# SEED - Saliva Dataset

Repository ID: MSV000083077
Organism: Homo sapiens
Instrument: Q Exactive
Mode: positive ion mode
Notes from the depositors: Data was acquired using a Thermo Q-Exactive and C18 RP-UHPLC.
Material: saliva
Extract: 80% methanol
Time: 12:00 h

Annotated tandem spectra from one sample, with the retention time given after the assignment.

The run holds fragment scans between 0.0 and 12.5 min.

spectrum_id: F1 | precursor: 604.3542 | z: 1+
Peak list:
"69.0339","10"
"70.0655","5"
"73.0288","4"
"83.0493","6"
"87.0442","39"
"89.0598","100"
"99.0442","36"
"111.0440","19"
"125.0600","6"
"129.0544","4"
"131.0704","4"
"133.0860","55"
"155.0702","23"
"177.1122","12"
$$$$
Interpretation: Ion C26H54NO14+, likely [M+NH4]+ of C26H50O14; structure open. RT = 2.9 min.
Peak formulas, by exact mass: 177.1122: C8H17O4+; 155.0702: C8H11O3+; 133.0860: C6H13O3+; 125.0600: C7H9O2+; 111.0440: C6H7O2+; 99.0442: C5H7O2+; 89.0598: C4H9O2+; 87.0442: C4H7O2+; 83.0493: C5H7O+; 69.0339: C4H5O+
Chance of each structure for C26H50O14 [M+NH4]+: 0.11 OCCOCCOCCOCCOCCOC1COC2C(OCCOCCOCCOCCOCCO)COC12 (in silico); 0.04 OCCOCCOCCOCCOCCOCCOC1COC2C(OCCOCCOCCOCCO)COC12 (in silico); 0.85 not listed

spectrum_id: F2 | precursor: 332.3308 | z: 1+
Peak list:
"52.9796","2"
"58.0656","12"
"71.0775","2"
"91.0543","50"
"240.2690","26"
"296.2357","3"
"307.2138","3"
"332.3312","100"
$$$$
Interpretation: The ion is C23H42N+. RT = 7.1 min.
Peak formulas, by exact mass: 332.3312: C23H42N+ (precursor); 240.2690: C16H34N+ loss of C7H8; 91.0543: C7H7+; 58.0656: C3H8N+

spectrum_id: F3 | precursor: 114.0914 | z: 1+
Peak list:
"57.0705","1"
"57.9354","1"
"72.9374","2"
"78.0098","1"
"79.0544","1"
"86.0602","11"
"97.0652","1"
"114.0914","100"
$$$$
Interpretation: Ion C6H12NO+, likely [M+H]+ of C6H11NO; structure open. RT = 10.2 min.
Peak formulas, by exact mass: 114.0914: C6H12NO+ (precursor); 97.0652: C6H9O+ loss of NH3; 86.0602: C4H8NO+ loss of C2H4; 79.0544: C6H7+ loss of H2O + NH3; 57.0705: C4H9+ loss of C2H3NO
Chance of each structure for C6H11NO [M+H]+: 0.21 1-Ethyl-2-pyrrolidinone, CCN1CCCC1=O; 0.03 ethyl 2-methylprop-2-enimidate, C=C(C)C(=N)OCC; 0.76 not listed

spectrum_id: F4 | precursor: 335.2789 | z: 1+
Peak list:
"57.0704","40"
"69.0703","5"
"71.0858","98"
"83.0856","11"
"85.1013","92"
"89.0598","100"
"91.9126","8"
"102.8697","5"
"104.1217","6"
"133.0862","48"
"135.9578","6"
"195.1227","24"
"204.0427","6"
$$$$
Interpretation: The ion is C18H39O5+. RT = 5.9 min.
Peak formulas, by exact mass: 195.1227: C8H19O5+; 85.1013: C6H13+; 83.0856: C6H11+; 71.0858: C5H11+; 69.0703: C5H9+; 57.0704: C4H9+

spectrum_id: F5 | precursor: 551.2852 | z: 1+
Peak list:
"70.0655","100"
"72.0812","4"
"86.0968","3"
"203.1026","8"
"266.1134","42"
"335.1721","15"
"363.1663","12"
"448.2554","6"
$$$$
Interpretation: Ion C25H39N6O8+, likely [M+H]+ of C25H38N6O8; structure open. Class: Polypeptides. RT = 2.7 min.
Peak formulas, by exact mass: 448.2554: C22H34N5O5+; 363.1663: C17H23N4O5+; 335.1721: C16H23N4O4+; 266.1134: C12H16N3O4+; 203.1026: C8H15N2O4+; 72.0812: C4H10N+; 70.0655: C4H8N+

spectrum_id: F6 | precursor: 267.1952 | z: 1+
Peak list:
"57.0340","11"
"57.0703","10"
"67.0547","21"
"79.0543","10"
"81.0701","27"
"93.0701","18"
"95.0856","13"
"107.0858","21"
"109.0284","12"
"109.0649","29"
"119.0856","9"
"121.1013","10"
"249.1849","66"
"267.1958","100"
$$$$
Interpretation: The ion is C16H27O3+. RT = 5.2 min.
Peak formulas, by exact mass: 267.1958: C16H27O3+ (precursor); 249.1849: C16H25O2+ loss of H2O; 121.1013: C9H13+; 119.0856: C9H11+; 109.0649: C7H9O+; 109.0284: C6H5O2+; 107.0858: C8H11+; 95.0856: C7H11+; 93.0701: C7H9+; 81.0701: C6H9+; 79.0543: C6H7+; 67.0547: C5H7+; 57.0703: C4H9+; 57.0340: C3H5O+

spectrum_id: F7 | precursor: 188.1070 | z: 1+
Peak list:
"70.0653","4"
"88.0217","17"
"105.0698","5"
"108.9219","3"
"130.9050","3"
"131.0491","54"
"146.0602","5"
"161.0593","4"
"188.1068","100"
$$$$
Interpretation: The ion is C12H14NO+. RT = 2.6 min.
Peak formulas, by exact mass: 188.1068: C12H14NO+ (precursor); 146.0602: C9H8NO+ loss of C3H6; 131.0491: C9H7O+ loss of C3H7N; 105.0698: C8H9+ loss of C4H5NO; 70.0653: C4H8N+

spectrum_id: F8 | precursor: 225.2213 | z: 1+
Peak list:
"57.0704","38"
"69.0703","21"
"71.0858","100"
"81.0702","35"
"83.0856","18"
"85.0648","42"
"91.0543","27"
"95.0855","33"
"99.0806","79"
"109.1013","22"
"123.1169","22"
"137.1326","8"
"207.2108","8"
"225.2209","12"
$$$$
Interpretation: The ion is C15H29O+. RT = 6.4 min.
Peak formulas, by exact mass: 225.2209: C15H29O+ (precursor); 207.2108: C15H27+ loss of H2O; 137.1326: C10H17+ loss of C5H12O; 123.1169: C9H15+; 109.1013: C8H13+; 99.0806: C6H11O+; 95.0855: C7H11+; 85.0648: C5H9O+; 83.0856: C6H11+; 81.0702: C6H9+; 71.0858: C5H11+; 69.0703: C5H9+; 57.0704: C4H9+

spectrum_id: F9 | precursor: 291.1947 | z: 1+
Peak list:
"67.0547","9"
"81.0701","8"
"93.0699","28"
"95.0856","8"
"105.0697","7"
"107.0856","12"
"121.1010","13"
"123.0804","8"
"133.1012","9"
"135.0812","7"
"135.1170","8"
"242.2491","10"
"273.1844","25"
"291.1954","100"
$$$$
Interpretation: The ion is C18H27O3+. RT = 5.1 min.
Peak formulas, by exact mass: 291.1954: C18H27O3+ (precursor); 273.1844: C18H25O2+ loss of H2O; 135.1170: C10H15+; 135.0812: C9H11O+; 133.1012: C10H13+; 123.0804: C8H11O+; 121.1010: C9H13+; 107.0856: C8H11+; 105.0697: C8H9+; 95.0856: C7H11+; 93.0699: C7H9+; 81.0701: C6H9+; 67.0547: C5H7+

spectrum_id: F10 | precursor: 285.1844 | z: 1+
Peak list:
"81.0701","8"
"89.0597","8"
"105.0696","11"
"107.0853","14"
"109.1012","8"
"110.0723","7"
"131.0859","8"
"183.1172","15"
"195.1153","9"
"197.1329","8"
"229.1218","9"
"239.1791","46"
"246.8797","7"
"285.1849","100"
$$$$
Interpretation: The ion is C19H25O2+. RT = 3.0 min.
Peak formulas, by exact mass: 285.1849: C19H25O2+ (precursor); 239.1791: C18H23+ loss of CH2O2; 229.1218: C15H17O2+ loss of C4H8; 197.1329: C15H17+ loss of C4H8O2; 183.1172: C14H15+; 131.0859: C10H11+; 109.1012: C8H13+; 107.0853: C8H11+; 105.0696: C8H9+; 81.0701: C6H9+

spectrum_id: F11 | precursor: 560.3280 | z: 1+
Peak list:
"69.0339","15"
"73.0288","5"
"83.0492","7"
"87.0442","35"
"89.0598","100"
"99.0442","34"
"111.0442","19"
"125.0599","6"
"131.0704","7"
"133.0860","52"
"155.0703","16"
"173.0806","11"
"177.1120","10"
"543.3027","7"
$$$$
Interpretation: Ion C24H50NO13+, likely [M+NH4]+ of C24H46O13; structure open. RT = 2.8 min.
Peak formulas, by exact mass: 543.3027: C24H47O13+ loss of NH3; 177.1120: C8H17O4+; 173.0806: C8H13O4+; 155.0703: C8H11O3+; 133.0860: C6H13O3+; 131.0704: C6H11O3+; 125.0599: C7H9O2+; 111.0442: C6H7O2+; 99.0442: C5H7O2+; 89.0598: C4H9O2+; 87.0442: C4H7O2+; 83.0492: C5H7O+; 73.0288: C3H5O2+; 69.0339: C4H5O+

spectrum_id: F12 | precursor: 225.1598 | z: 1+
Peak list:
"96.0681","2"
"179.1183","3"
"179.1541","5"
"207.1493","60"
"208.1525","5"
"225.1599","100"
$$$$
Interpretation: Ion C12H21N2O2+, likely [M+H]+ of C12H20N2O2; structure open. RT = 2.5 min.
Peak formulas, by exact mass: 225.1599: C12H21N2O2+ (precursor); 207.1493: C12H19N2O+ loss of H2O; 179.1541: C11H19N2+ loss of CH2O2; 179.1183: C10H15N2O+ loss of C2H6O
Chance of each structure for C12H20N2O2 [M+H]+: 0.16 8-(1-methylimidazol-2-yl)octanoic acid, Cn1ccnc1CCCCCCCC(=O)O; 0.84 not listed

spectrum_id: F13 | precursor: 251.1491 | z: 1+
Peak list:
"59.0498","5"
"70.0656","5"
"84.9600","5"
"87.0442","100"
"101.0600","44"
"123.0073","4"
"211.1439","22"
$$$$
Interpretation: Ion C11H23O6+, likely [M+H]+ of C11H22O6; structure open. RT = 2.5 min.
Peak formulas, by exact mass: 101.0600: C5H9O2+; 87.0442: C4H7O2+; 59.0498: C3H7O+

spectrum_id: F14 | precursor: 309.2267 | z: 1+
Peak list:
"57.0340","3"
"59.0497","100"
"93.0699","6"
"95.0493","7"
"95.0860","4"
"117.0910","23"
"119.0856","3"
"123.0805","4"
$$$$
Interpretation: Ion C15H33O6+, likely [M+H]+ of C15H32O6; structure open. RT = 3.4 min.
Peak formulas, by exact mass: 123.0805: C8H11O+; 117.0910: C6H13O2+; 95.0493: C6H7O+; 93.0699: C7H9+; 59.0497: C3H7O+
Chance of each structure for C15H32O6 [M+H]+: 0.28 PPG (5), CC(O)COC(C)COC(C)COC(C)COC(C)CO; 0.08 CC(O)COCC(C)OC(C)COCC(C)OC(C)CO; 0.04 CC(O)COC(C)COCC(C)OCC(C)OCC(C)O; 0.03 OCCCOCCCOCCCOCCCOCCCO; 0.57 not listed

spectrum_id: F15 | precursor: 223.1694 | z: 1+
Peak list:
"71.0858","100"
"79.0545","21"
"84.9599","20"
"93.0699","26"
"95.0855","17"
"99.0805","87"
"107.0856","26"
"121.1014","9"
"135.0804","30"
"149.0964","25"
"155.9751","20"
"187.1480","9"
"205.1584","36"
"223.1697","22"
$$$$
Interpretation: The ion is C14H23O2+. RT = 5.5 min.
Peak formulas, by exact mass: 223.1697: C14H23O2+ (precursor); 205.1584: C14H21O+ loss of H2O; 187.1480: C14H19+ loss of 2 H2O; 149.0964: C10H13O+ loss of C4H10O; 135.0804: C9H11O+ loss of C5H12O; 121.1014: C9H13+; 107.0856: C8H11+; 99.0805: C6H11O+; 95.0855: C7H11+; 93.0699: C7H9+; 79.0545: C6H7+; 71.0858: C5H11+

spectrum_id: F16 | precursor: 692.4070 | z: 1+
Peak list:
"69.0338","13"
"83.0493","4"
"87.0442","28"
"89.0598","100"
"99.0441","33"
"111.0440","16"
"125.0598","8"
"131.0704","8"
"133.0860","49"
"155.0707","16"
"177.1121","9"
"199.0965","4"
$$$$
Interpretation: Ion C30H62NO16+, likely [M+NH4]+ of C30H58O16; structure open. RT = 3.1 min.
Peak formulas, by exact mass: 177.1121: C8H17O4+; 155.0707: C8H11O3+; 133.0860: C6H13O3+; 131.0704: C6H11O3+; 125.0598: C7H9O2+; 111.0440: C6H7O2+; 99.0441: C5H7O2+; 89.0598: C4H9O2+; 87.0442: C4H7O2+; 69.0338: C4H5O+

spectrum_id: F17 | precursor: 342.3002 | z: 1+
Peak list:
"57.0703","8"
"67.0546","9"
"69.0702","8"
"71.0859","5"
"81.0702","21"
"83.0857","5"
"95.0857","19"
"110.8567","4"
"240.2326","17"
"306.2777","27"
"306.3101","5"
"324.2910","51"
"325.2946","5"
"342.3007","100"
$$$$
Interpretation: The ion is C20H40NO3+. RT = 5.1 min.
Peak formulas, by exact mass: 342.3007: C20H40NO3+ (precursor); 324.2910: C20H38NO2+ loss of H2O; 240.2326: C15H30NO+; 95.0857: C7H11+; 83.0857: C6H11+; 81.0702: C6H9+; 71.0859: C5H11+; 69.0702: C5H9+; 67.0546: C5H7+; 57.0703: C4H9+

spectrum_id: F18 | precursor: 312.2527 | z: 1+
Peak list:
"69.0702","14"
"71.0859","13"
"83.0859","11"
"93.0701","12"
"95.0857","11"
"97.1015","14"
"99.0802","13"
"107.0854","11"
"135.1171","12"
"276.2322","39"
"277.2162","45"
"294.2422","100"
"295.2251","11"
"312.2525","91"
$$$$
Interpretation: The ion is C18H34NO3+. RT = 4.4 min.
Peak formulas, by exact mass: 312.2525: C18H34NO3+ (precursor); 294.2422: C18H32NO2+ loss of H2O; 277.2162: C18H29O2+ loss of H2O + NH3; 276.2322: C18H30NO+ loss of 2 H2O; 135.1171: C10H15+; 107.0854: C8H11+; 99.0802: C6H11O+; 97.1015: C7H13+; 95.0857: C7H11+; 93.0701: C7H9+; 83.0859: C6H11+; 71.0859: C5H11+; 69.0702: C5H9+

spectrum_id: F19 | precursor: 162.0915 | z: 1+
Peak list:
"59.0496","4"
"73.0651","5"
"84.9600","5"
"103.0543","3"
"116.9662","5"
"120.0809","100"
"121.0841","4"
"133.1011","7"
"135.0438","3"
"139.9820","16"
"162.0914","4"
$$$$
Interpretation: The ion is C10H12NO+. Possibly formed in the source. RT = 2.7 min.
Peak formulas, by exact mass: 162.0914: C10H12NO+ (precursor); 120.0809: C8H10N+ loss of C2H2O; 73.0651: C4H9O+ loss of C6H3N

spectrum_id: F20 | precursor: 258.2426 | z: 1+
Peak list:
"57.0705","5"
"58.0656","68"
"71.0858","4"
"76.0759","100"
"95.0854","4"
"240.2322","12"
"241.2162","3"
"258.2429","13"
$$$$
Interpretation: Ion C15H32NO2+, likely [M+H]+ of C15H31NO2; structure open. RT = 5.9 min.
Peak formulas, by exact mass: 258.2429: C15H32NO2+ (precursor); 240.2322: C15H30NO+ loss of H2O; 76.0759: C3H10NO+; 58.0656: C3H8N+; 57.0705: C4H9+
Chance of each structure for C15H31NO2 [M+H]+: 0.30 Lauric isopropanolamide, CCCCCCCCCCCC(=O)NCC(C)O; 0.03 N-(3-hydroxypropyl)dodecanamide, CCCCCCCCCCCC(=O)NCCCO; 0.67 not listed

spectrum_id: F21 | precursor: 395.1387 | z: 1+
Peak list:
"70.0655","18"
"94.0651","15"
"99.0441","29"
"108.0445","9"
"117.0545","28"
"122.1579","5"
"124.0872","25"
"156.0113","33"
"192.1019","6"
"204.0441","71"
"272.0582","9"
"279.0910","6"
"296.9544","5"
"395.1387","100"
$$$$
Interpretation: Ion C17H23N4O5S+, likely [M+H]+ of C17H22N4O5S; structure open. Class: Benzene and substituted derivatives. RT = 2.4 min.
Peak formulas, by exact mass: 395.1387: C17H23N4O5S+ (precursor); 279.0910: C12H15N4O2S+; 272.0582: C11H14NO5S+; 192.1019: C11H14NO2+; 156.0113: C6H6NO2S+; 124.0872: C6H10N3+; 117.0545: C5H9O3+; 108.0445: C6H6NO+; 99.0441: C5H7O2+; 94.0651: C6H8N+; 70.0655: C4H8N+

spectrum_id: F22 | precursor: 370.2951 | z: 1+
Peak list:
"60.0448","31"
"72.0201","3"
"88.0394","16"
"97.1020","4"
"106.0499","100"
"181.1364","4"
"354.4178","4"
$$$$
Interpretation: The ion is C21H40NO4+. Class: Carboxylic acids and derivatives. RT = 7.2 min.
Peak formulas, by exact mass: 106.0499: C3H8NO3+; 88.0394: C3H6NO2+; 60.0448: C2H6NO+

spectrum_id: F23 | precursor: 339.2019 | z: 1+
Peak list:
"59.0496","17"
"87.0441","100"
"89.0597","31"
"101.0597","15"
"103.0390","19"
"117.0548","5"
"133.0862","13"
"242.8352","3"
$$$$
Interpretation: Ion C15H31O8+, likely [M+H]+ of C15H30O8; structure open. RT = 3.0 min.
Peak formulas, by exact mass: 133.0862: C6H13O3+; 117.0548: C5H9O3+; 103.0390: C4H7O3+; 101.0597: C5H9O2+; 89.0597: C4H9O2+; 87.0441: C4H7O2+; 59.0496: C3H7O+
Chance of each structure for C15H30O8 [M+H]+: 0.10 COCCOCCOCCOCCOCCOCCC(=O)OC; 0.04 CCOC(=O)COCCOCCOCCOCCOCCOC; 0.86 not listed

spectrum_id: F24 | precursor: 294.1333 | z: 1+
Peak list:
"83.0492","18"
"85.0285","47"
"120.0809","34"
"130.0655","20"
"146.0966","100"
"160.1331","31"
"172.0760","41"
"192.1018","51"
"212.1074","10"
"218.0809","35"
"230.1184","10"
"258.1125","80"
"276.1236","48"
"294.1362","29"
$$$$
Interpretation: Ion C15H20NO5+, likely [M+H]+ of C15H19NO5; structure open. Class: Carboxylic acids and derivatives. RT = 2.9 min.
Peak formulas, by exact mass: 294.1362: C15H20NO5+ (precursor); 276.1236: C15H18NO4+ loss of H2O; 258.1125: C15H16NO3+ loss of 2 H2O; 230.1184: C14H16NO2+ loss of CH2O2 + H2O; 218.0809: C12H12NO3+ loss of C3H8O2; 212.1074: C14H14NO+ loss of CH6O4; 192.1018: C11H14NO2+; 172.0760: C11H10NO+; 146.0966: C10H12N+; 130.0655: C9H8N+; 120.0809: C8H10N+; 85.0285: C4H5O2+; 83.0492: C5H7O+

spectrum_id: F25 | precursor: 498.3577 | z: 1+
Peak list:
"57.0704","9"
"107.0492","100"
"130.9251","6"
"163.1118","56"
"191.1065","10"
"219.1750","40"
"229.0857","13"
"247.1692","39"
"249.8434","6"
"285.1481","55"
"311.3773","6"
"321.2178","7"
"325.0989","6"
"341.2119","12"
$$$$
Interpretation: The ion is C31H48NO4+. RT = 8.9 min.
Peak formulas, by exact mass: 341.2119: C22H29O3+; 285.1481: C18H21O3+; 247.1692: C16H23O2+; 229.0857: C14H13O3+; 219.1750: C15H23O+; 191.1065: C12H15O2+; 163.1118: C11H15O+; 107.0492: C7H7O+; 57.0704: C4H9+

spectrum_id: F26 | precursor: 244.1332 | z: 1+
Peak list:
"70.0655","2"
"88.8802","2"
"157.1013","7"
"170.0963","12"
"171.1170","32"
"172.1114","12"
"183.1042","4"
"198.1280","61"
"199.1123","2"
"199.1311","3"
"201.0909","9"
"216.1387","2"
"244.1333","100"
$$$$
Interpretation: Ion C15H18NO2+, likely [M+H]+ of C15H17NO2; structure open. RT = 3.4 min.
Peak formulas, by exact mass: 244.1333: C15H18NO2+ (precursor); 201.0909: C13H13O2+ loss of C2H5N; 198.1280: C14H16N+ loss of CH2O2; 172.1114: C12H14N+ loss of C3H4O2; 171.1170: C13H15+ loss of C2H3NO2; 170.0963: C12H12N+ loss of C3H6O2; 157.1013: C12H13+ loss of C3H5NO2

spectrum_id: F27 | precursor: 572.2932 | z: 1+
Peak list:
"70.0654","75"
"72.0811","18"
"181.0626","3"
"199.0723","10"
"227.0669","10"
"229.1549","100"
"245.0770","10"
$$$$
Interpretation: The ion is C25H42N5O10+. RT = 2.8 min.
Peak formulas, by exact mass: 245.0770: C9H13N2O6+; 229.1549: C11H21N2O3+; 227.0669: C9H11N2O5+; 199.0723: C8H11N2O4+; 72.0811: C4H10N+; 70.0654: C4H8N+

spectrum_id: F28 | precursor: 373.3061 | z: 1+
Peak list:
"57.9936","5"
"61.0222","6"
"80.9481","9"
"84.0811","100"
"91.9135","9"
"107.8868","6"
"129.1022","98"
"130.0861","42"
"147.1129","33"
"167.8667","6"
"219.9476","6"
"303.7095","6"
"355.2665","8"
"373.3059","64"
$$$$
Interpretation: Ion C20H41N2O4+, likely [M+H]+ of C20H40N2O4; structure open. RT = 4.9 min.
Peak formulas, by exact mass: 373.3059: C20H41N2O4+ (precursor); 147.1129: C6H15N2O2+; 130.0861: C6H12NO2+; 129.1022: C6H13N2O+; 84.0811: C5H10N+
Chance of each structure for C20H40N2O4 [M+H]+: 0.12 3-hydroxytetradecanoyl lysine, CCCCCCCCCCCC(O)CC(=O)NC(CCCCN)C(=O)O (in silico); 0.88 not listed

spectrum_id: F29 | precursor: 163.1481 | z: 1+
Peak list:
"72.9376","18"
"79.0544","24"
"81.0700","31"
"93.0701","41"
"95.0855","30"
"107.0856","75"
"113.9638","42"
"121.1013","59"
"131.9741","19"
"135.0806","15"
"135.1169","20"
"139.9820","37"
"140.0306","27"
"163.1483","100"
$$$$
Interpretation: The ion is C12H19+. RT = 4.7 min.
Peak formulas, by exact mass: 163.1483: C12H19+ (precursor); 135.1169: C10H15+ loss of C2H4; 121.1013: C9H13+ loss of C3H6; 107.0856: C8H11+ loss of C4H8; 95.0855: C7H11+ loss of C5H8; 93.0701: C7H9+ loss of C5H10; 81.0700: C6H9+ loss of C6H10; 79.0544: C6H7+ loss of C6H12

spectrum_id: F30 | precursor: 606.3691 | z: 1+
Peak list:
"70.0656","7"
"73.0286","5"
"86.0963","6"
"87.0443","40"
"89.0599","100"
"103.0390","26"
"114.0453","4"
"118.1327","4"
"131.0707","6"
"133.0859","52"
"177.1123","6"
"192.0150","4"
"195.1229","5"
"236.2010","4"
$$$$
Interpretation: The ion is C26H56NO14+. RT = 3.4 min.
Peak formulas, by exact mass: 236.2010: C15H26NO+; 195.1229: C8H19O5+; 177.1123: C8H17O4+; 133.0859: C6H13O3+; 131.0707: C6H11O3+; 103.0390: C4H7O3+; 89.0599: C4H9O2+; 87.0443: C4H7O2+; 73.0286: C3H5O2+

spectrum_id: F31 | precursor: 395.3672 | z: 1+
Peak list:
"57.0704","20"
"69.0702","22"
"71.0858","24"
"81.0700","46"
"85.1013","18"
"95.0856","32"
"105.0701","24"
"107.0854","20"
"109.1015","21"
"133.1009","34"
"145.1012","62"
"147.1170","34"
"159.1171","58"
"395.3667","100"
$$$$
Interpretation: The ion is C29H47+. RT = 9.1 min.
Peak formulas, by exact mass: 395.3667: C29H47+ (precursor); 159.1171: C12H15+; 147.1170: C11H15+; 145.1012: C11H13+; 133.1009: C10H13+; 109.1015: C8H13+; 107.0854: C8H11+; 105.0701: C8H9+; 95.0856: C7H11+; 85.1013: C6H13+; 81.0700: C6H9+; 71.0858: C5H11+; 69.0702: C5H9+; 57.0704: C4H9+

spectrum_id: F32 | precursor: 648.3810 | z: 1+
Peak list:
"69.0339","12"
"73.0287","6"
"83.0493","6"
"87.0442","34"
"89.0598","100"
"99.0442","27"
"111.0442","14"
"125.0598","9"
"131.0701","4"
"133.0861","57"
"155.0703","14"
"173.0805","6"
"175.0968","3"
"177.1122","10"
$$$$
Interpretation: Ion C28H58NO15+, likely [M+NH4]+ of C28H54O15; structure open. RT = 3.0 min.
Peak formulas, by exact mass: 177.1122: C8H17O4+; 173.0805: C8H13O4+; 155.0703: C8H11O3+; 133.0861: C6H13O3+; 125.0598: C7H9O2+; 111.0442: C6H7O2+; 99.0442: C5H7O2+; 89.0598: C4H9O2+; 87.0442: C4H7O2+; 83.0493: C5H7O+; 73.0287: C3H5O2+; 69.0339: C4H5O+
Chance of each structure for C28H54O15 [M+NH4]+: 0.14 OCCOCCOCCOCCOCCOCCOC1COC2C(OCCOCCOCCOCCOCCO)COC12 (in silico); 0.86 not listed
